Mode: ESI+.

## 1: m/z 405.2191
data = [(335.1394,100,"C18H24O4P+ (loss of C5H10)"),(265.0615,80,"C13H14O4P+"),(289.2155,17),(71.0851,7,"C5H11+"),(328.0127,4),(373.2719,3)]
Interpretation: Ion formula probably C23H34O4P+. Estimated probability 0.58. Observed at 11.3 min.

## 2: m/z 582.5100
data = [(90.0545,100,"C3H8NO2+"),(340.2838,59,"C20H38NO3+"),(358.2944,11,"C20H40NO4+"),(233.2258,11,"C17H29+"),(280.2628,11,"C18H34NO+"),(251.2362,7,"C17H31O+"),(121.1008,7,"C9H13+"),(135.1164,6,"C10H15+"),(308.2580,6,"C19H34NO2+"),(95.0849,6,"C7H11+"),(97.1007,5,"C7H13+"),(109.1008,5,"C8H13+"),(81.0695,4,"C6H9+"),(149.1319,4,"C11H17+"),(123.1166,4),(83.0851,3),(137.1320,3),(111.1163,3)]
Interpretation: Ion formula C35H68NO5+; adduct and structure open. Class: Carboxylic acids and derivatives. Estimated probability 1.00. Observed at 11.1 min.

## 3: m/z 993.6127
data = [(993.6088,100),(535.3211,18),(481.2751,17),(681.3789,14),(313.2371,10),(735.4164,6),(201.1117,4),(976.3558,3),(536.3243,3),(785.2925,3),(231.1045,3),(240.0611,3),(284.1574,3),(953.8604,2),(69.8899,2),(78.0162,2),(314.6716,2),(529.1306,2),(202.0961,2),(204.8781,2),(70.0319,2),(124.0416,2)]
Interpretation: No annotation. Observed at 11.5 min.

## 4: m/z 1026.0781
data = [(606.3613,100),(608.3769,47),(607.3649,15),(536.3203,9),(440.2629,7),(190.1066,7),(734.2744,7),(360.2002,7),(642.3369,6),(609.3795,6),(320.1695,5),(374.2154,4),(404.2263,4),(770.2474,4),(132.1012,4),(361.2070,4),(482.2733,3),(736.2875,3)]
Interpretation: Unknown. Observed at 8.5 min.

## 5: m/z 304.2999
data = [(304.2995,100,"C21H38N+ precursor"),(212.2371,13,"C14H30N+ (loss of C7H8)"),(91.0539,8,"C7H7+"),(213.2404,2),(58.0649,1,"C3H8N+")]
Interpretation: Benzododecinium, CCCCCCCCCCCC[N+](C)(C)Cc1ccccc1 or a close isomer (C21H38N, [M]+). Class: Benzene and substituted derivatives. Estimated probability 0.97. Observed at 8.7 min.
Possible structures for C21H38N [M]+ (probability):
Benzododecinium, CCCCCCCCCCCC[N+](C)(C)Cc1ccccc1: 0.97
other: 0.03

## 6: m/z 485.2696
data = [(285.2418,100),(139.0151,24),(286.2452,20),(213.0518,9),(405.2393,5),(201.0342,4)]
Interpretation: No confident match or formula. Observed at 8.7 min.

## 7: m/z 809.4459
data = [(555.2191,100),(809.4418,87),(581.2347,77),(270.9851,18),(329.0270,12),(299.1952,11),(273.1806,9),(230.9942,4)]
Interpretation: No annotation. Observed at 12.6 min.

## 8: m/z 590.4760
data = [(590.4747,100,"C34H65NNaO5+ precursor"),(348.2502,19,"C19H35NNaO3+"),(362.2654,2,"C20H37NNaO3+"),(349.2534,1),(334.2358,1)]
Interpretation: Ion C34H65NNaO5+, likely [M+Na]+ of C34H65NO5; structure open. Class: Carboxylic acids and derivatives. Estimated probability 0.99. Observed at 13.7 min.
Possible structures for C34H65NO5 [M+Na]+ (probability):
CC(C)CCCCCCCCCCCC(=O)OC(CCCCCCCCCCCC(C)C)CC(=O)NCC(=O)O: 0.30
NAGly 15:0/17:0, CCCCCCCCCCCCCCC(=O)OC(CCCCCCCC)CCCCCCCC(=O)NCC(=O)O: 0.19
CCCCCCCCCCCCCCC(CC(=O)NCC(=O)O)OC(=O)CCCCCCCCCCCC(C)C: 0.06
other: 0.45

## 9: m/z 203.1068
data = [(203.1062,100,"C13H15O2+ precursor"),(161.0957,32,"C11H13O+ (loss of C2H2O)"),(175.1113,7,"C12H15O+ (loss of CO)"),(185.1320,5)]
Interpretation: Ion formula C13H15O2+; adduct and structure open. Estimated probability 1.00. Observed at 9.5 min.

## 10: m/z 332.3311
data = [(332.3308,100,"C23H42N+ precursor"),(240.2684,14,"C16H34N+ (loss of C7H8)"),(91.0539,7,"C7H7+"),(241.2718,2),(58.0649,1,"C3H8N+"),(92.0573,1)]
Interpretation: Benzyl-dimethyl-tetradecylammonium, CCCCCCCCCCCCCC[N+](C)(C)Cc1ccccc1 or a close isomer (C23H42N, [M]+). Class: Benzene and substituted derivatives. Estimated probability 0.96. Observed at 9.2 min.
Possible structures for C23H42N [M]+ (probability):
Benzyl-dimethyl-tetradecylammonium, CCCCCCCCCCCCCC[N+](C)(C)Cc1ccccc1: 0.96
other: 0.04

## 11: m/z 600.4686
data = [(89.0593,100,"C4H9O2+"),(133.0855,89,"C6H13O3+"),(177.1116,22,"C8H17O4+"),(425.3242,15),(71.0852,13,"C5H11+"),(85.1009,12,"C6H13+"),(355.2093,10),(95.0849,9,"C7H11+"),(107.0700,8,"C4H11O3+"),(57.0695,8,"C4H9+"),(130.0858,7),(87.0435,7,"C4H7O2+"),(131.0697,7,"C6H11O3+"),(117.0904,6,"C6H13O2+"),(159.1009,6,"C8H15O3+"),(73.0646,5,"C4H9O+"),(97.1006,4,"C7H13+"),(99.1166,4),(109.1005,3),(111.1160,3),(540.0121,3)]
Interpretation: Ion formula C30H66NO10+; adduct and structure open. Class: Organooxygen compounds. Estimated probability 1.00. Observed at 11.1 min.

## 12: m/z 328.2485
data = [(158.1173,100,"C8H16NO2+"),(176.1279,69,"C8H18NO3+"),(140.1068,24,"C8H14NO+"),(328.2478,20,"C18H34NO4+ precursor"),(310.2373,13,"C18H32NO3+ (loss of H2O)"),(159.1207,6),(141.0907,5),(177.1314,4),(135.1166,4,"C10H15+")]
Interpretation: C18H33NO4, [M+H]+, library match (level 2). SMILES CC(C)CC1NC(=O)CCCCCCCC(C)OC(=O)CC1O. Observed at 7.9 min.

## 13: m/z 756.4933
data = [(285.2417,100,"C17H33O3+"),(495.4391,25,"C31H59O4+"),(211.2050,14,"C14H27O+"),(109.1003,4),(95.0851,4),(229.2163,4)]
Interpretation: Head-group and chain ions give sulfoquinovosyldiacylglycerol: SQDG 14:0_14:0, C37H70O12S, [M+NH4]+. Observed at 12.1 min.

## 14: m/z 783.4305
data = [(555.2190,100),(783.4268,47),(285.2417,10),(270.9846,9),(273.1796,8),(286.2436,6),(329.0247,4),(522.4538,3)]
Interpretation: Unassigned. Observed at 12.7 min.

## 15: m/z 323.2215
data = [(221.1528,100,"C14H21O2+"),(323.2240,28,"C19H31O4+ precursor"),(198.1267,27),(91.0538,23,"C7H7+"),(267.1579,23,"C15H23O4+ (loss of C4H8)"),(103.0384,21,"C4H7O3+"),(291.1599,16),(291.1940,16,"C18H27O3+ (loss of CH4O)"),(121.1007,11,"C9H13+"),(281.1526,11),(109.1005,11,"C8H13+"),(207.1366,10,"C13H19O2+"),(305.2122,10),(263.1424,9),(133.1007,9,"C10H13+"),(193.1213,9,"C12H17O2+"),(187.1104,9),(273.1833,9,"C18H25O2+ (loss of CH6O2)"),(119.0848,8,"C9H11+"),(175.1110,8,"C12H15O+"),(251.1424,7),(161.0953,7,"C11H13O+")]
Interpretation: Ion formula probably C19H31O4+. Estimated probability 0.86. Observed at 9.4 min.

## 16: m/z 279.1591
data = [(149.0230,100,"C8H5O3+"),(139.0751,26,"C8H11O2+"),(223.1319,10,"C13H19O3+ (loss of C3H4O)"),(247.1688,7),(167.0338,5,"C8H7O4+"),(57.0696,5,"C4H9+"),(109.1007,4),(149.0957,3),(247.1332,3),(261.2210,3)]
Interpretation: Ion C16H23O4+, likely [M+H]+ of C16H22O4; structure open. Class: Benzene and substituted derivatives. Estimated probability 1.00. Observed at 9.7 min.
Possible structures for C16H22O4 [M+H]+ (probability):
Dibutyl phthalate, CCCCOC(=O)c1ccccc1C(=O)OCCCC: 0.16
ditert-butyl benzene-1,4-dicarboxylate, CC(C)(C)OC(=O)c1ccc(C(=O)OC(C)(C)C)cc1: 0.07
Diisobutyl phthalate, CC(C)COC(=O)c1ccccc1C(=O)OCC(C)C: 0.06
Di-tert-butyl phthalate, CC(C)(C)OC(=O)c1ccccc1C(=O)OC(C)(C)C: 0.05
di-sec-butyl phthalate, CCC(C)OC(=O)c1ccccc1C(=O)OC(C)CC: 0.03
other: 0.63

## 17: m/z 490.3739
data = [(490.3723,100,"C26H52NO7+ precursor"),(104.1065,27,"C5H14NO+"),(132.1015,9,"C6H14NO2+"),(178.1070,3,"C7H16NO4+"),(299.2567,1),(86.0960,1)]
Interpretation: Ion formula C26H52NO7+; adduct and structure open. Estimated probability 0.99. Observed at 9.1 min.

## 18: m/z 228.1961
data = [(175.1479,100,"C13H19+ (loss of 2 H2O + NH3)"),(95.0852,57,"C7H11+"),(109.1008,52,"C8H13+"),(193.1584,50,"C13H21O+ (loss of H2O + NH3)"),(210.1849,49,"C13H24NO+ (loss of H2O)"),(228.1957,36,"C13H26NO2+ precursor"),(97.1008,25,"C7H13+"),(83.0852,24,"C6H11+"),(133.1009,19,"C10H13+ (loss of C3H13NO2)"),(81.0695,17,"C6H9+"),(151.1478,17,"C11H19+ (loss of C2H7NO2)"),(211.1689,15,"C13H23O2+ (loss of NH3)"),(119.0852,12,"C9H11+"),(147.1166,11,"C11H15+ (loss of C2H11NO2)"),(111.0801,11,"C7H11O+"),(137.0958,10),(129.0907,8,"C7H13O2+ (loss of C6H13N)"),(149.1321,8,"C11H17+ (loss of C2H9NO2)"),(123.1165,8,"C9H15+"),(97.0644,7,"C6H9O+"),(135.1165,7,"C10H15+ (loss of C3H11NO2)"),(151.1115,6,"C10H15O+ (loss of C3H11NO)")]
Interpretation: Ion formula C13H26NO2+; adduct and structure open. Class: Fatty Acyls. Estimated probability 1.00. Observed at 10.8 min.

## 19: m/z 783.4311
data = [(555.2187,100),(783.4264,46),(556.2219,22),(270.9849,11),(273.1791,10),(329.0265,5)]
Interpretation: No annotation. Observed at 12.3 min.

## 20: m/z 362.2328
data = [(210.1121,100,"C11H16NO3+"),(192.1016,92,"C11H14NO2+"),(174.0910,30,"C11H12NO+"),(362.2336,15,"C21H32NO4+ precursor"),(344.2216,14,"C21H30NO3+ (loss of H2O)"),(175.0751,6,"C11H11O2+"),(135.1165,4,"C10H15+"),(129.0695,4,"C10H9+"),(88.0389,3)]
Interpretation: Ion C21H32NO4+, likely [M+H]+ of C21H31NO4; structure open. Estimated probability 0.72. Observed at 8.1 min.

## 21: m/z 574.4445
data = [(574.4421,100,"C33H61NNaO5+ precursor"),(334.2341,29,"C18H33NNaO3+"),(335.2375,5),(348.2495,1,"C19H35NNaO3+")]
Interpretation: Ion C33H61NNaO5+, likely [M+Na]+ of C33H61NO5; structure open. Class: Carboxylic acids and derivatives. Estimated probability 0.99. Observed at 12.6 min.
Possible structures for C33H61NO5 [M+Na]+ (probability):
CC(C)CCCCCCCC=CCCC(=O)OC(CCCCCCCCCCC(C)C)CC(=O)NCC(=O)O: 0.24
2-[8-[(Z)-pentadec-9-enoyl]oxyhexadecanoylamino]acetic acid, CCCCCC=CCCCCCCCC(=O)OC(CCCCCCCC)CCCCCCC(=O)NCC(=O)O: 0.13
other: 0.63

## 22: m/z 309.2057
data = [(221.1165,100,"C13H17O3+ (loss of C5H12O)"),(253.1426,74,"C14H21O4+ (loss of C4H8)"),(115.0384,37,"C5H7O3+"),(309.2059,15,"C18H29O4+ precursor"),(85.0279,14,"C4H5O2+"),(193.1217,12,"C12H17O2+"),(165.0541,9,"C9H9O3+"),(222.1198,7),(175.1112,7,"C12H15O+"),(203.1060,6),(277.1790,6,"C17H25O3+ (loss of CH4O)"),(254.1458,5),(249.1842,4,"C16H25O2+ (loss of C2H4O2)"),(197.0803,4,"C10H13O4+"),(179.1060,4,"C11H15O2+"),(161.0955,3),(133.1007,3)]
Interpretation: Ion C18H29O4+, likely [M+H]+ of C18H28O4; structure open. Estimated probability 0.94. Observed at 9.3 min.

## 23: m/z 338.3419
data = [(338.3406,100,"C22H44NO+ precursor"),(303.3037,46,"C22H39+ (loss of H2O + NH3)"),(321.3141,41,"C22H41O+ (loss of NH3)"),(97.1006,38,"C7H13+"),(83.0850,29,"C6H11+"),(111.1163,26,"C8H15+"),(135.1163,24,"C10H15+"),(114.0908,23,"C6H12NO+"),(149.1319,22,"C11H17+"),(95.0850,21,"C7H11+"),(128.1064,20,"C7H14NO+"),(109.1007,19,"C8H13+"),(121.1007,16,"C9H13+"),(81.0694,15,"C6H9+"),(163.1476,15,"C12H19+"),(69.0695,14,"C5H9+"),(100.0752,14,"C5H10NO+"),(142.1221,14,"C8H16NO+"),(123.1163,12,"C9H15+"),(111.0799,11,"C7H11O+"),(304.3071,11),(125.0956,11,"C8H13O+")]
Interpretation: FA 22:1 amide, C22H43NO, [M+H]+ (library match). (fatty acid amide). Observed at 11.5 min.

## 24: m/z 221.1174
data = [(221.1167,100,"C13H17O3+ precursor"),(165.0543,56,"C9H9O3+ (loss of C4H8)"),(179.1063,41,"C11H15O2+ (loss of C2H2O)"),(203.1063,4,"C13H15O2+ (loss of H2O)"),(193.1220,3,"C12H17O2+ (loss of CO)"),(166.0576,2),(161.0958,2),(180.1096,2)]
Interpretation: Ion formula C13H17O3+; adduct and structure open. Estimated probability 1.00. Observed at 9.4 min.

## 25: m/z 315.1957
data = [(315.1952,100,"C20H27O3+ precursor"),(187.1112,41,"C13H15O+"),(269.1891,11,"C19H25O+ (loss of CH2O2)"),(297.1844,7),(227.1424,5,"C16H19O+ (loss of C4H8O2)"),(283.1690,4),(255.1373,4),(255.1737,4),(199.1116,3,"C14H15O+"),(213.1263,3,"C15H17O+"),(287.1995,3),(283.1333,2),(147.0800,2,"C10H11O+"),(173.0950,2,"C12H13O+"),(241.1578,2),(241.1214,2),(269.1524,2),(297.1488,2),(273.1471,2,"C17H21O3+ (loss of C3H6)"),(259.1318,2),(209.1324,2,"C16H17+"),(279.1739,2)]
Interpretation: Level 3: C20H26O3 | [M+H]+ | 1,4a-dimethyl-9-oxo-7-propan-2-yl-3,4,10,10a-tetrahydro-2H-phenanthrene-1-carboxylic acid or isomer | CC(C)c1ccc2c(c1)C(=O)CC1C(C)(C(=O)O)CCCC21C. Compound class: Lipids and lipid-like molecules > Prenol lipids. Observed at 9.2 min.

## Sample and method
Source given for the study: environmental samples
Instrument: LTQ Orbitrap Elite
Material: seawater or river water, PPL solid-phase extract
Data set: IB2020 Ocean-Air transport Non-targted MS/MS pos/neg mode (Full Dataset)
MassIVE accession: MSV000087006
